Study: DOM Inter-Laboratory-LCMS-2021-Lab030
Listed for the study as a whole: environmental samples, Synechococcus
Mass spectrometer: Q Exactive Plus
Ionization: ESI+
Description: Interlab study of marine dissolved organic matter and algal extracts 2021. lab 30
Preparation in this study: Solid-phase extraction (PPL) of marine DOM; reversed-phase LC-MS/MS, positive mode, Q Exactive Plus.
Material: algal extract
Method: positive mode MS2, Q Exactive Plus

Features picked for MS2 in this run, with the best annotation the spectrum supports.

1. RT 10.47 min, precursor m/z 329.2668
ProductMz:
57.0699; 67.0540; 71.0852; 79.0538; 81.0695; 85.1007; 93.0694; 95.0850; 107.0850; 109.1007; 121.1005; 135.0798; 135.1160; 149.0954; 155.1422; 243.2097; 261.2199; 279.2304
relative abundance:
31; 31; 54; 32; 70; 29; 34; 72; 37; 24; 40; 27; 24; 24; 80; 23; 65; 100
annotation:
C4H9+; C5H7+; C5H11+; C6H7+; C6H9+; C6H13+; C7H9+; C7H11+; C8H11+; C8H13+; C9H13+; C9H11O+; C10H15+; C10H13O+; C10H19O+; C18H27+; C18H29O+; C18H31O2+
Result: Ion C19H37O4+, likely [M+H]+ of C19H36O4; structure open. Class: Fatty Acyls. Confidence 0.99.

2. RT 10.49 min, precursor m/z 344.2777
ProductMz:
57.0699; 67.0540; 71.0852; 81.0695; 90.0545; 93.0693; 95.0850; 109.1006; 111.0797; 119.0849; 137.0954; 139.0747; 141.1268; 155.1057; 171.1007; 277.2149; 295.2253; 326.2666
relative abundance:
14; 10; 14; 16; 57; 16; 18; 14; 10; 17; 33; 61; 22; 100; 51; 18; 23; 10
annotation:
C4H9+; C5H7+; C5H11+; C6H9+; -; C7H9+; C7H11+; C8H13+; C7H11O+; C9H11+; C9H13O+; C8H11O2+; C9H17O+; C9H15O2+; C9H15O3+; C18H29O2+; C18H31O3+; C19H36NO3+
Result: The ion is C19H38NO4+. Confidence 0.97.

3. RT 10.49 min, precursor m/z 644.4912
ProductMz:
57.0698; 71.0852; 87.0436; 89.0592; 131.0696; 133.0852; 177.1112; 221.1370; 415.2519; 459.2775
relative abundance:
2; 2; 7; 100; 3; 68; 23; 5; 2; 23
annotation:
C4H9+; C5H11+; C4H7O2+; C4H9O2+; C6H11O3+; C6H13O3+; C8H17O4+; C10H21O5+; C18H39O10+; C20H43O11+
Result: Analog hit: Polidocanol | CCCCCCCCCCCCOCCOCCOCCOCCOCCOCCOCCOCCOCCO | [M+NH4]+ | delta +44.0262 | +C2H4O. Formula C32H66O11, [M+NH4]+. Treat the relationship as a lead only.

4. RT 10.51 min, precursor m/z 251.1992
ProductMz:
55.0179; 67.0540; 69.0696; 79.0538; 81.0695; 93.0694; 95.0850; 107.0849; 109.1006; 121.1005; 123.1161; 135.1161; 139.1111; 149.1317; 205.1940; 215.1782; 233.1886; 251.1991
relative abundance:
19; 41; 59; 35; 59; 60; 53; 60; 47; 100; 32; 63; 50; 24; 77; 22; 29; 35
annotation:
C3H3O+; C5H7+; C5H9+; C6H7+; C6H9+; C7H9+; C7H11+; C8H11+; C8H13+; C9H13+; C9H15+; C10H15+; C9H15O+; C11H17+; C15H25+; C16H23+; C16H25O+; C16H27O2+ precursor
Result: The ion is C16H27O2+. Confidence 1.00.

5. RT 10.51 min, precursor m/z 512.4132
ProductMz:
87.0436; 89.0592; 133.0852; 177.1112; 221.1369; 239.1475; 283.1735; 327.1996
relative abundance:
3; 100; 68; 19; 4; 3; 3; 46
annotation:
-; C4H9O2+; C6H13O3+; C8H17O4+; -; -; -; C14H31O8+
Result: Ion C26H58NO8+, likely [M+NH4]+ of C26H54O8; structure open. Class: Organooxygen compounds. Confidence 0.96.
Ranked candidates for C26H54O8 [M+NH4]+: Dodecylheptaglycol, CCCCCCCCCCCCOCCOCCOCCOCCOCCOCCOCCO (0.30) | CCCCCCCCCCC(C)OCCOCCOCCOCCOCCOCCOCCO (in silico) (0.05) | none of these (0.65)

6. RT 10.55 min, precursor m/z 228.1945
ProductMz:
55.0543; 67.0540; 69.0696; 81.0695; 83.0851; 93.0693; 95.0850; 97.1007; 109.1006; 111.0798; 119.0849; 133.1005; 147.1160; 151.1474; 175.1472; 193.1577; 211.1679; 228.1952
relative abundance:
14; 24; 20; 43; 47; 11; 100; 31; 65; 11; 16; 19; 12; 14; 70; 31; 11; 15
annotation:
C4H7+; C5H7+; C5H9+; C6H9+; C6H11+; C7H9+; C7H11+; C7H13+; C8H13+; C7H11O+; C9H11+; C10H13+; C11H15+; C11H19+; C13H19+; C13H21O+; C13H23O2+; C13H26NO2+ precursor
Result: The ion is C13H26NO2+. Class: Fatty Acyls. Confidence 1.00.

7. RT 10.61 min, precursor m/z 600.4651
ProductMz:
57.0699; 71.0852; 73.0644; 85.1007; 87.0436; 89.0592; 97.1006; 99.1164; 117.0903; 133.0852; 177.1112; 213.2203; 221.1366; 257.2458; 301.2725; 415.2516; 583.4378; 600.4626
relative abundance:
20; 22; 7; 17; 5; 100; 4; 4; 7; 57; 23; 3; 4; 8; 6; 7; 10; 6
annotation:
C4H9+; C5H11+; C4H9O+; C6H13+; C4H7O2+; C4H9O2+; C7H13+; C7H15+; C6H13O2+; C6H13O3+; C8H17O4+; C14H29O+; C10H21O5+; C16H33O2+; C18H37O3+; C18H39O10+; C30H63O10+; C30H66NO10+ precursor
Result: Level 2: Polidocanol | C30H62O10 | [M+NH4]+ | CCCCCCCCCCCCOCCOCCOCCOCCOCCOCCOCCOCCOCCO Branching and double-bond position are not determined by this spectrum. Belongs to Organic oxygen compounds / Organooxygen compounds.

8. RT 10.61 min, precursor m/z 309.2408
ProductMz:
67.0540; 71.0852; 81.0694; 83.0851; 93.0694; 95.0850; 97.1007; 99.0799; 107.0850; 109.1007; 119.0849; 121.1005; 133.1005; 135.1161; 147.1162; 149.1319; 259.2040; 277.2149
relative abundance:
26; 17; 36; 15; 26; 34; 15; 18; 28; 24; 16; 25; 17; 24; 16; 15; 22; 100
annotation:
C5H7+; C5H11+; C6H9+; C6H11+; C7H9+; C7H11+; C7H13+; C6H11O+; C8H11+; C8H13+; C9H11+; C9H13+; C10H13+; C10H15+; C11H15+; C11H17+; C18H27O+; C18H29O2+
Result: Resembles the [M+H-H2O]+ spectrum of FA 18:1;O methyl ester (m/z 295.2632); the precursor differs by +O -H2. That gives C19H33O3+. Suggests CH2 oxidized to a carbonyl. Treat the relationship as a lead only.

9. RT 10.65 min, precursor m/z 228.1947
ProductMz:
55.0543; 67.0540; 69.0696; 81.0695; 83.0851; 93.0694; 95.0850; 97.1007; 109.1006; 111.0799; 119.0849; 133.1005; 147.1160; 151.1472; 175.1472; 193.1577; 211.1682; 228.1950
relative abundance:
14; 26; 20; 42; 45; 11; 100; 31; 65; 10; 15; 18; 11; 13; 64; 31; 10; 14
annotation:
C4H7+; C5H7+; C5H9+; C6H9+; C6H11+; C7H9+; C7H11+; C7H13+; C8H13+; C7H11O+; C9H11+; C10H13+; C11H15+; C11H19+; C13H19+; C13H21O+; C13H23O2+; C13H26NO2+ precursor
Result: The ion is C13H26NO2+. Class: Fatty Acyls. Confidence 1.00.

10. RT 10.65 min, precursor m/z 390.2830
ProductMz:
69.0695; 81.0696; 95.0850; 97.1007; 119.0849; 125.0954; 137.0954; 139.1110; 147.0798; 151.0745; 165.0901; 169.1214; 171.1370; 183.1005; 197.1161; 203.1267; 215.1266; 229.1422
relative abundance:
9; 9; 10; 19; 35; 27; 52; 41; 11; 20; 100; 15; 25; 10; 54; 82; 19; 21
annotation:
C5H9+; C6H9+; C7H11+; C7H13+; C9H11+; C8H13O+; C9H13O+; C9H15O+; C10H11O+; C9H11O2+; C10H13O2+; C10H17O2+; C10H19O2+; C10H15O3+; C11H17O3+; C10H19O4+; C11H19O4+; C12H21O4+
Result: Ion C20H40NO6+, likely [M+NH4]+ of C20H36O6; structure open. Class: Fatty Acyls. Confidence 0.97.

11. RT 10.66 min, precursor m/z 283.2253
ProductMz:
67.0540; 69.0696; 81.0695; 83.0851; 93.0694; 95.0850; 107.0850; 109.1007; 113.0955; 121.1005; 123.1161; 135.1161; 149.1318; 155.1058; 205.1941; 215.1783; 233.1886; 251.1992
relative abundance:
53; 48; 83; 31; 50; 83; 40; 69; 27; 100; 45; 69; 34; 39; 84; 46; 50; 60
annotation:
C5H7+; C5H9+; C6H9+; C6H11+; C7H9+; C7H11+; C8H11+; C8H13+; C7H13O+; C9H13+; C9H15+; C10H15+; C11H17+; C9H15O2+; C15H25+; C16H23+; C16H25O+; C16H27O2+
Result: The ion is C17H31O3+. Confidence 0.98.

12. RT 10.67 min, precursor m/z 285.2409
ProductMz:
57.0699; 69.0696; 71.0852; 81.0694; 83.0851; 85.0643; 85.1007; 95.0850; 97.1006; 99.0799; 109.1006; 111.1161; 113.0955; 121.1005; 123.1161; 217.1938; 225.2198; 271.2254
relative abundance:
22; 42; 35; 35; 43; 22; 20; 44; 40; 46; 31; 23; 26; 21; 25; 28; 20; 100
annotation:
C4H9+; C5H9+; C5H11+; C6H9+; C6H11+; C5H9O+; C6H13+; C7H11+; C7H13+; -; C8H13+; C8H15+; -; C9H13+; C9H15+; C16H25+; -; -
Result: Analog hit: Methyl 12-hydroxyoctadecanoate | CCCCCCC(O)CCCCCCCCCCC(=O)OC | [M+H]+ | delta -30.0470 | -C2H6. Formula C17H32O3, [M+H]+. The link is tentative.

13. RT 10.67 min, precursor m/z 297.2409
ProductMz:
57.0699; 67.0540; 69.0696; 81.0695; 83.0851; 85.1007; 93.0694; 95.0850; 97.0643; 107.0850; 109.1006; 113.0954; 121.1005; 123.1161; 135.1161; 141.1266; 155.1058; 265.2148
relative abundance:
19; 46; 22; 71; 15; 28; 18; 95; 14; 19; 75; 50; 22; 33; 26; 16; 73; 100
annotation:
C4H9+; C5H7+; C5H9+; C6H9+; C6H11+; C6H13+; C7H9+; C7H11+; C6H9O+; C8H11+; C8H13+; C7H13O+; C9H13+; C9H15+; C10H15+; C9H17O+; C9H15O2+; C17H29O2+
Result: The ion is C18H33O3+. Confidence 1.00.

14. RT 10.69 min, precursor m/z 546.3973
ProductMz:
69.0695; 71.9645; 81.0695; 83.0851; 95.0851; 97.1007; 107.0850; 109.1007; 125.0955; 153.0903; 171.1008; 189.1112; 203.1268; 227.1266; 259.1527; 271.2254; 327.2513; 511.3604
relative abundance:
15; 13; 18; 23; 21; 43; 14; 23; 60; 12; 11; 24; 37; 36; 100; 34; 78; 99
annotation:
C5H9+; -; C6H9+; C6H11+; C7H11+; C7H13+; C8H11+; C8H13+; C8H13O+; C9H13O2+; C9H15O3+; C9H17O4+; C10H19O4+; C12H19O4+; C13H23O5+; C16H31O3+; C19H35O4+; C29H51O7+
Result: Ion C29H56NO8+, likely [M+NH4]+ of C29H52O8; structure open. Confidence 1.00.

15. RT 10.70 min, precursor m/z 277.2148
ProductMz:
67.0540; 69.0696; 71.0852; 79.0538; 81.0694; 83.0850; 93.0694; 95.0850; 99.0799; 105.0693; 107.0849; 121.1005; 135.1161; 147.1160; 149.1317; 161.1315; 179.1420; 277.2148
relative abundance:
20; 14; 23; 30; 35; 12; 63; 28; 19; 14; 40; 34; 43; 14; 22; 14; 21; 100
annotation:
C5H7+; C5H9+; C5H11+; C6H7+; C6H9+; C6H11+; C7H9+; C7H11+; C6H11O+; C8H9+; C8H11+; C9H13+; C10H15+; C11H15+; C11H17+; C12H17+; C12H19O+; C18H29O2+ precursor
Result: The ion is C18H29O2+. Possibly formed in the source. Confidence 1.00.

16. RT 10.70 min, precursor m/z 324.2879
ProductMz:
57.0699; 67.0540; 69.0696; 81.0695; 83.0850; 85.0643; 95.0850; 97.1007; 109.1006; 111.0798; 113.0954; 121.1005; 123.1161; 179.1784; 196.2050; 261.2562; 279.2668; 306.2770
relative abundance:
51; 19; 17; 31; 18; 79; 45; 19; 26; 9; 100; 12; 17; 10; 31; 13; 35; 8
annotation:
C4H9+; C5H7+; C5H9+; C6H9+; C6H11+; C5H9O+; C7H11+; C7H13+; C8H13+; C7H11O+; C7H13O+; C9H13+; C9H15+; C13H23+; C13H26N+; C19H33+; C19H35O+; C20H36NO+
Result: The ion is C20H38NO2+. Confidence 0.97.

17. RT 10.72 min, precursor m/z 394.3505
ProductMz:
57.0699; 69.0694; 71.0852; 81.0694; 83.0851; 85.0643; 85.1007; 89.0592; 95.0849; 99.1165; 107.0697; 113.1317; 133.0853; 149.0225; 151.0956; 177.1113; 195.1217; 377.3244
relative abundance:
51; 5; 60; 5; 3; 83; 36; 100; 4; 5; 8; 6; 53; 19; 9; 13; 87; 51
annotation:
C4H9+; C5H9+; C5H11+; C6H9+; -; C5H9O+; C6H13+; -; -; C7H15+; C4H11O3+; C8H17+; -; -; C6H15O4+; -; C8H19O5+; C21H45O5+
Result: Ion C21H48NO5+, likely [M+NH4]+ of C21H44O5; structure open. Class: Organooxygen compounds. Confidence 0.96.
Ranked candidates for C21H44O5 [M+NH4]+: 2-[2-[2-(2-tridecoxyethoxy)ethoxy]ethoxy]ethanol, CCCCCCCCCCCCCOCCOCCOCCOCCO (0.30) | 2-[2-[2-[2-(11-methyldodecoxy)ethoxy]ethoxy]ethoxy]ethanol, CC(C)CCCCCCCCCCOCCOCCOCCOCCO (0.05) | none of these (0.65)

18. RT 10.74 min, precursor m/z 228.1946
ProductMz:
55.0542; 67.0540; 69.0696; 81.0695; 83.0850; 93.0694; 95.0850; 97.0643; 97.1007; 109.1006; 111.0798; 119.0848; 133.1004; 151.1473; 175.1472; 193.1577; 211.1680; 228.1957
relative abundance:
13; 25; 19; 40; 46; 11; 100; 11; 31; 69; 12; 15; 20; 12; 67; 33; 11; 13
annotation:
C4H7+; C5H7+; C5H9+; C6H9+; C6H11+; C7H9+; C7H11+; C6H9O+; C7H13+; C8H13+; C7H11O+; C9H11+; C10H13+; C11H19+; C13H19+; C13H21O+; C13H23O2+; C13H26NO2+ precursor
Result: The ion is C13H26NO2+. Class: Fatty Acyls. Confidence 1.00.

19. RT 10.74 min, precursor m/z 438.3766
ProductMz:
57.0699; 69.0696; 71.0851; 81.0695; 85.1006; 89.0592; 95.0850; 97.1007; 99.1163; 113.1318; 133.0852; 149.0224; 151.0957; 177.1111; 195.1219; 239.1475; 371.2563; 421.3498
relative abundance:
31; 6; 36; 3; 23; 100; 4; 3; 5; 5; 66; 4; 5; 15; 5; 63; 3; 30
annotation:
C4H9+; C5H9+; C5H11+; -; C6H13+; -; C7H11+; -; C7H15+; C8H17+; -; -; C6H15O4+; -; C8H19O5+; C10H23O6+; -; C23H49O6+
Result: Ion C23H52NO6+, likely [M+NH4]+ of C23H48O6; structure open. Class: Organooxygen compounds. Confidence 0.99.
Ranked candidates for C23H48O6 [M+NH4]+: 2-[2-[2-[2-(2-tridecoxyethoxy)ethoxy]ethoxy]ethoxy]ethanol, CCCCCCCCCCCCCOCCOCCOCCOCCOCCO (0.30) | none of these (0.70)

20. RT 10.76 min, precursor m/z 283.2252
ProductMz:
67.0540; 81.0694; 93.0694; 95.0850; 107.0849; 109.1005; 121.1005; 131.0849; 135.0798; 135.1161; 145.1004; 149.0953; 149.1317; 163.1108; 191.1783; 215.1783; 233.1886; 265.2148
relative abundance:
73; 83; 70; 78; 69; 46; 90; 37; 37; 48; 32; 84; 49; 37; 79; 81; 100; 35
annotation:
C5H7+; C6H9+; C7H9+; C7H11+; C8H11+; C8H13+; C9H13+; C10H11+; C9H11O+; C10H15+; C11H13+; C10H13O+; C11H17+; -; C14H23+; C16H23+; C16H25O+; C17H29O2+
Result: The ion is C17H31O3+. Confidence 0.99.
